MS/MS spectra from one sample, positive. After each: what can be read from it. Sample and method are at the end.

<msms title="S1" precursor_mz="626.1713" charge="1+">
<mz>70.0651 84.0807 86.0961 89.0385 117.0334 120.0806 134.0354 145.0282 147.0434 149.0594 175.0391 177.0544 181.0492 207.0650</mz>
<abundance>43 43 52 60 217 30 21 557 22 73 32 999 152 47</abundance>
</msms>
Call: Ion formula C27H32NO16+; adduct and structure open. Confidence 0.99. Eluted at 4.6 min.
Annotated peaks: 89.0385 = C7H5+; 117.0334 = C8H5O+; 145.0282 = C9H5O2+; 149.0594 = C9H9O2+; 177.0544 = C10H9O3+; 181.0492 = C9H9O4+; 207.0650 = C11H11O4+

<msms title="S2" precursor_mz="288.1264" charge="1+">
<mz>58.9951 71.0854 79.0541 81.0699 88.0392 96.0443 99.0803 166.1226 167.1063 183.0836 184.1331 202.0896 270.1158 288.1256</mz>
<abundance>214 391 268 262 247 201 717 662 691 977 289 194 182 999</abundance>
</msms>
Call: Ion formula C13H22NO4S+; adduct and structure open. Likely class: Carboxylic acids and derivatives. Confidence 0.95. Eluted at 4.6 min.
Annotated peaks: 58.9951 = C2H3S+; 71.0854 = C5H11+; 79.0541 = C6H7+; 81.0699 = C6H9+; 88.0392 = C3H6NO2+; 96.0443 = C5H6NO+; 99.0803 = C6H11O+; 166.1226 = C10H16NO+; 167.1063 = C10H15O2+; 183.0836 = C10H15OS+; 184.1331 = C10H18NO2+; 202.0896 = C9H16NO2S+; 270.1158 = C13H20NO3S+; 288.1256 = precursor

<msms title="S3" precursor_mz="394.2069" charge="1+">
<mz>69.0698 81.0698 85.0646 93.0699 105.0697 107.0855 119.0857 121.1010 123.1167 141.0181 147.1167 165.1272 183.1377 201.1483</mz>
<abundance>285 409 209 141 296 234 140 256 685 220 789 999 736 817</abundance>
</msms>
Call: C17H32NO9+; most likely C17H28O9 as [M+NH4]+. No structure assigned. Confidence 0.98. Eluted at 4.6 min.
Annotated peaks: 69.0698 = C5H9+; 81.0698 = C6H9+; 85.0646 = C5H9O+; 93.0699 = C7H9+; 105.0697 = C8H9+; 107.0855 = C8H11+; 119.0857 = C9H11+; 121.1010 = C9H13+; 123.1167 = C9H15+; 141.0181 = C6H5O4+; 147.1167 = C11H15+; 165.1272 = C11H17O+; 183.1377 = C11H19O2+; 201.1483 = C11H21O3+

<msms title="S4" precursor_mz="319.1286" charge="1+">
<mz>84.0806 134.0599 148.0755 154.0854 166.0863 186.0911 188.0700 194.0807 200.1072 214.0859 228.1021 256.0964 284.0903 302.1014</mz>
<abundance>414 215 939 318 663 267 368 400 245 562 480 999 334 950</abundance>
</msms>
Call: Ion formula C16H19N2O5+; adduct and structure open. Confidence 0.94. Eluted at 4.6 min.
Annotated peaks: 84.0806 = C5H10N+; 134.0599 = C8H8NO+; 148.0755 = C9H10NO+; 154.0854 = C8H12NO2+; 166.0863 = C9H12NO2+; 186.0911 = C12H12NO+; 188.0700 = C11H10NO2+; 194.0807 = C10H12NO3+; 200.1072 = C13H14NO+; 214.0859 = C13H12NO2+; 228.1021 = C14H14NO2+; 256.0964 = C15H14NO3+; 284.0903 = C16H14NO4+; 302.1014 = C16H16NO5+

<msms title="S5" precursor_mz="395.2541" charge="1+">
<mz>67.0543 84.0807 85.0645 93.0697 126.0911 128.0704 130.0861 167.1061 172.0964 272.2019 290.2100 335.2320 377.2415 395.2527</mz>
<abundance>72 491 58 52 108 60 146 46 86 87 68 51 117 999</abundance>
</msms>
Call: Ion formula C21H35N2O5+; adduct and structure open. Confidence 0.98. Eluted at 4.7 min.
Annotated peaks: 67.0543 = C5H7+; 84.0807 = C5H10N+; 85.0645 = C5H9O+; 93.0697 = C7H9+; 126.0911 = C7H12NO+; 128.0704 = C6H10NO2+; 130.0861 = C6H12NO2+; 167.1061 = C10H15O2+; 172.0964 = C8H14NO3+; 272.2019 = C18H26NO+; 290.2100 = C18H28NO2+; 335.2320 = C19H31N2O3+; 377.2415 = C21H33N2O4+; 395.2527 = precursor

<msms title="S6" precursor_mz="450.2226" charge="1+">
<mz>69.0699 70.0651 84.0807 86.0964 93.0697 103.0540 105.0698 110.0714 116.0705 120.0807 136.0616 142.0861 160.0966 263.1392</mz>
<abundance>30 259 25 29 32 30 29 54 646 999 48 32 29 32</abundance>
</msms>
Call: C22H32N3O7+; most likely C22H31N3O7 as [M+H]+. No structure assigned. Confidence 0.98. Eluted at 4.8 min.
Annotated peaks: 70.0651 = C4H8N+; 110.0714 = C5H8N3+; 116.0705 = C5H10NO2+; 120.0807 = C8H10N+

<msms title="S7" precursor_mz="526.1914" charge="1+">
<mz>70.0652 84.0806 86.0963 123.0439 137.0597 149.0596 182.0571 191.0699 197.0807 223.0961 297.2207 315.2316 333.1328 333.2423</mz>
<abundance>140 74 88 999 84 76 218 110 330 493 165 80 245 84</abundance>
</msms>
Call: C24H32NO12+; most likely C24H28O12 as [M+NH4]+. No structure assigned. Likely class: Isoflavonoids. Confidence 0.99. Eluted at 4.8 min.
Annotated peaks: 123.0439 = C7H7O2+; 137.0597 = C8H9O2+; 149.0596 = C9H9O2+; 182.0571 = C9H10O4+•; 191.0699 = C11H11O3+; 197.0807 = C10H13O4+; 223.0961 = C12H15O4+; 297.2207 = C21H29O+; 333.1328 = C18H21O6+

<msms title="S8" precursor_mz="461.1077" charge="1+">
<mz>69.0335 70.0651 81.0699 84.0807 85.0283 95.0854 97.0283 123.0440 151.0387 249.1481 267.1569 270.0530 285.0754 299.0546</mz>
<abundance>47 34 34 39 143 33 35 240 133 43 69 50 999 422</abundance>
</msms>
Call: Ion formula C22H21O11+; adduct and structure open. Confidence 1.00. Eluted at 4.9 min.
Annotated peaks: 69.0335 = C4H5O+; 85.0283 = C4H5O2+; 123.0440 = C7H7O2+; 151.0387 = C8H7O3+; 285.0754 = C16H13O5+; 299.0546 = C16H11O6+

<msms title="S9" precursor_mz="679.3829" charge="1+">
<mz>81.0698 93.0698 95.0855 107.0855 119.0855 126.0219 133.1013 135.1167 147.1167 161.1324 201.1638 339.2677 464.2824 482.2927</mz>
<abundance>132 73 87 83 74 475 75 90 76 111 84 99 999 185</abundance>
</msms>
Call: C32H59N2O11S+; most likely C32H55NO11S as [M+NH4]+. No structure assigned. Likely class: Steroids and steroid derivatives. Confidence 0.97. Eluted at 4.9 min.
Possible structures for C32H55NO11S [M+NH4]+ (probability): CC(CCC(=O)NCCS(=O)(=O)O)C1CCC2C3C(O)CC4CC(OC5OC(CO)C(O)C(O)C5O)CCC4(C)C3CCC12C (in silico) (9%); CC(CCC(=O)NCCS(=O)(=O)O)C1CCC2C3C(OC4OC(CO)C(O)C(O)C4O)CC4CC(O)CCC4(C)C3CCC12C (in silico) (3%); not listed (88%)
Annotated peaks: 81.0698 = C6H9+; 93.0698 = C7H9+; 95.0855 = C7H11+; 107.0855 = C8H11+; 119.0855 = C9H11+; 126.0219 = C2H8NO3S+; 133.1013 = C10H13+; 135.1167 = C10H15+; 147.1167 = C11H15+; 161.1324 = C12H17+; 201.1638 = C15H21+; 339.2677 = C24H35O+; 464.2824 = C22H42NO9+

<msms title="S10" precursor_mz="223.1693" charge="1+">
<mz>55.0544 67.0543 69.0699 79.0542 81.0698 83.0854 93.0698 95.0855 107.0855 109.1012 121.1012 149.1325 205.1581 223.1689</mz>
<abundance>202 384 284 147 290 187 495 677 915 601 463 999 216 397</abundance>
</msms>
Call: Level 3: related to the [M+H-H2O]+ ion of Walleminone, C=C1CC(O)C(O)C(C)C(=O)CC2C1CC2(C)C, with -C (-12.0000 Da). Ion formula C14H23O2+. The link is tentative. Eluted at 5.0 min.
Annotated peaks: 55.0544 = C4H7+; 67.0543 = C5H7+; 69.0699 = C5H9+; 79.0542 = C6H7+; 81.0698 = C6H9+; 83.0854 = C6H11+; 93.0698 = C7H9+; 95.0855 = C7H11+; 107.0855 = C8H11+; 109.1012 = C8H13+; 121.1012 = C9H13+; 149.1325 = C11H17+; 205.1581 = C14H21O+; 223.1689 = precursor

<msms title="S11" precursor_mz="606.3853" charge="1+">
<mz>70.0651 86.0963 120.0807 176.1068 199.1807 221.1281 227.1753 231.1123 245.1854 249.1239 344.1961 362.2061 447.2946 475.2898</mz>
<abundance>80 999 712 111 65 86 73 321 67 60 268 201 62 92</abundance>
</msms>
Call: C31H52N5O7+; most likely C31H51N5O7 as [M+H]+. No structure assigned. Confidence 0.96. Eluted at 5.0 min.
Annotated peaks: 70.0651 = C4H8N+; 86.0963 = C5H12N+; 120.0807 = C8H10N+; 176.1068 = C11H14NO+; 199.1807 = C11H23N2O+; 221.1281 = C12H17N2O2+; 227.1753 = C12H23N2O2+; 231.1123 = C13H15N2O2+; 245.1854 = C12H25N2O3+; 249.1239 = C13H17N2O3+; 344.1961 = C19H26N3O3+; 362.2061 = C19H28N3O4+; 447.2946 = C24H39N4O4+; 475.2898 = C25H39N4O5+

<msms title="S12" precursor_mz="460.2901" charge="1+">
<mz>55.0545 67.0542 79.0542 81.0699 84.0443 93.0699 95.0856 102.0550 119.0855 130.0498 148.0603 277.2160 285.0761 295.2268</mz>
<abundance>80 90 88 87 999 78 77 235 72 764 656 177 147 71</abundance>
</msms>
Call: C23H42NO8+; most likely C23H41NO8 as [M+H]+. No structure assigned. Likely class: Carboxylic acids and derivatives. Confidence 0.92. Eluted at 5.0 min.
Annotated peaks: 55.0545 = C4H7+; 67.0542 = C5H7+; 79.0542 = C6H7+; 81.0699 = C6H9+; 84.0443 = C4H6NO+; 93.0699 = C7H9+; 95.0856 = C7H11+; 102.0550 = C4H8NO2+; 119.0855 = C9H11+; 130.0498 = C5H8NO3+; 148.0603 = C5H10NO4+; 277.2160 = C18H29O2+; 295.2268 = C18H31O3+

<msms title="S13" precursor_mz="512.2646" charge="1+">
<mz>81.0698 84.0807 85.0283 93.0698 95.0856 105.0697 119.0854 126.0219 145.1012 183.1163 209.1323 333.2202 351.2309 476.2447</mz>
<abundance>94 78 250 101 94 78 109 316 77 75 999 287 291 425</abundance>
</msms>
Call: Ion formula C26H42NO7S+; adduct and structure open. Likely class: Steroids and steroid derivatives. Confidence 0.99. Eluted at 5.1 min.
Annotated peaks: 81.0698 = C6H9+; 84.0807 = C5H10N+; 85.0283 = C4H5O2+; 93.0698 = C7H9+; 95.0856 = C7H11+; 105.0697 = C8H9+; 119.0854 = C9H11+; 126.0219 = C2H8NO3S+; 145.1012 = C11H13+; 183.1163 = C14H15+; 209.1323 = C16H17+; 333.2202 = C24H29O+; 351.2309 = C24H31O2+; 476.2447 = C26H38NO5S+

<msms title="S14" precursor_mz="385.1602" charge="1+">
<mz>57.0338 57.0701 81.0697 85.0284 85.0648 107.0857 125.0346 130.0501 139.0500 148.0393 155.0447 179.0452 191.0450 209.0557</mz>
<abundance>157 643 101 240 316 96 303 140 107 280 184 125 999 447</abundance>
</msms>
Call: C17H25N2O8+; most likely C17H24N2O8 as [M+H]+. No structure assigned. Confidence 0.93. Eluted at 5.1 min.
Annotated peaks: 57.0338 = C3H5O+; 57.0701 = C4H9+; 81.0697 = C6H9+; 85.0284 = C4H5O2+; 85.0648 = C5H9O+; 107.0857 = C8H11+; 125.0346 = C5H5N2O2+; 130.0501 = C5H8NO3+; 139.0500 = C6H7N2O2+; 148.0393 = C8H6NO2+; 155.0447 = C6H7N2O3+; 179.0452 = C8H7N2O3+; 191.0450 = C9H7N2O3+; 209.0557 = C9H9N2O4+

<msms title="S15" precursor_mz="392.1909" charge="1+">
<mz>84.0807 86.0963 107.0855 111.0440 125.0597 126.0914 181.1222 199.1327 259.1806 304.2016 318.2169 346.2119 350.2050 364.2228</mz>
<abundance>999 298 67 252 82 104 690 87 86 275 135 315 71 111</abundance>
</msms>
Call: Ion formula C17H30NO9+; adduct and structure open. Confidence 0.97. Eluted at 5.1 min.
Annotated peaks: 107.0855 = C8H11+; 111.0440 = C6H7O2+; 125.0597 = C7H9O2+; 181.1222 = C11H17O2+; 199.1327 = C11H19O3+

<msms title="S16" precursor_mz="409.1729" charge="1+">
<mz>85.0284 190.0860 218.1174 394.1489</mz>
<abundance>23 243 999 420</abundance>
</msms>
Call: No confident match or formula. Eluted at 5.1 min.

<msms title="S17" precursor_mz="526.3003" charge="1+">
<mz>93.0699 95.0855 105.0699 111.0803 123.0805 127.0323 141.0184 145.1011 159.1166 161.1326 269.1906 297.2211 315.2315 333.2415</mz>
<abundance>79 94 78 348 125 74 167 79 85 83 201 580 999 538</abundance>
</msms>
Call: C27H44NO9+; most likely C27H40O9 as [M+NH4]+. No structure assigned. Confidence 0.98. Eluted at 5.2 min.
Annotated peaks: 93.0699 = C7H9+; 95.0855 = C7H11+; 105.0699 = C8H9+; 111.0803 = C7H11O+; 123.0805 = C8H11O+; 141.0184 = C6H5O4+; 145.1011 = C11H13+; 159.1166 = C12H15+; 161.1326 = C12H17+; 269.1906 = C19H25O+; 297.2211 = C21H29O+; 315.2315 = C21H31O2+; 333.2415 = C21H33O3+

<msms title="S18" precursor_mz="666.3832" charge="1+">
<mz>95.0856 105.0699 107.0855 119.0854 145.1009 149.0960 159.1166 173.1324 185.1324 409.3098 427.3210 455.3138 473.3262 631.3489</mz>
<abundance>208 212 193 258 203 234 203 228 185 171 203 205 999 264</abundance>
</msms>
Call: C35H56NO11+; most likely C35H52O11 as [M+NH4]+. No structure assigned. Confidence 0.94. Eluted at 5.2 min.
Annotated peaks: 95.0856 = C7H11+; 105.0699 = C8H9+; 107.0855 = C8H11+; 119.0854 = C9H11+; 145.1009 = C11H13+; 149.0960 = C10H13O+; 159.1166 = C12H15+; 173.1324 = C13H17+; 185.1324 = C14H17+; 409.3098 = C28H41O2+; 427.3210 = C28H43O3+; 455.3138 = C29H43O4+; 473.3262 = C29H45O5+; 631.3489 = C35H51O10+

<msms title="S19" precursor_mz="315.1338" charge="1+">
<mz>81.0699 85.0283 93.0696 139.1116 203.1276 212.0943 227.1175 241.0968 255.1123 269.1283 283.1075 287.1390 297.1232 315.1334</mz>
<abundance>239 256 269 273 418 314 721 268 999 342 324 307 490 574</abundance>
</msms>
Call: C17H19N2O4+; most likely C17H18N2O4 as [M+H]+. No structure assigned. Confidence 0.73. Eluted at 5.2 min.
Annotated peaks: 81.0699 = C6H9+; 85.0283 = C4H5O2+; 93.0696 = C7H9+; 139.1116 = C9H15O+; 212.0943 = C13H12N2O+•; 227.1175 = C14H15N2O+; 241.0968 = C14H13N2O2+; 255.1123 = C15H15N2O2+; 269.1283 = C16H17N2O2+; 283.1075 = C16H15N2O3+; 287.1390 = C16H19N2O3+; 297.1232 = C17H17N2O3+; 315.1334 = precursor

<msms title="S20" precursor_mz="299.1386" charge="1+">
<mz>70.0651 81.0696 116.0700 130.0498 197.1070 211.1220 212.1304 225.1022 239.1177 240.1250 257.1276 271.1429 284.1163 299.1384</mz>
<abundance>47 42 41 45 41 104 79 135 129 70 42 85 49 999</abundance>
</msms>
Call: C17H19N2O3+; most likely C17H18N2O3 as [M+H]+. No structure assigned. Confidence 0.91. Eluted at 5.2 min.
Annotated peaks: 70.0651 = C4H8N+; 81.0696 = C6H9+; 116.0700 = C5H10NO2+; 130.0498 = C5H8NO3+; 197.1070 = C13H13N2+; 211.1220 = C14H15N2+; 212.1304 = C14H16N2+•; 225.1022 = C14H13N2O+; 239.1177 = C15H15N2O+; 240.1250 = C15H16N2O+•; 257.1276 = C15H17N2O2+; 271.1429 = C16H19N2O2+; 284.1163 = C16H16N2O3+•; 299.1384 = precursor

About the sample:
Organism: Mus musculus
Acquired on: Q Exactive
Study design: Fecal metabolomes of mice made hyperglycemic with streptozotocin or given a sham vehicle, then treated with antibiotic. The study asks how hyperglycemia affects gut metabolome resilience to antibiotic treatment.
Strain: C57BL/6J
Material: feces
Method: Q Exactive
Dataset: Hyperglycemic Gut Antibiotic Resilience
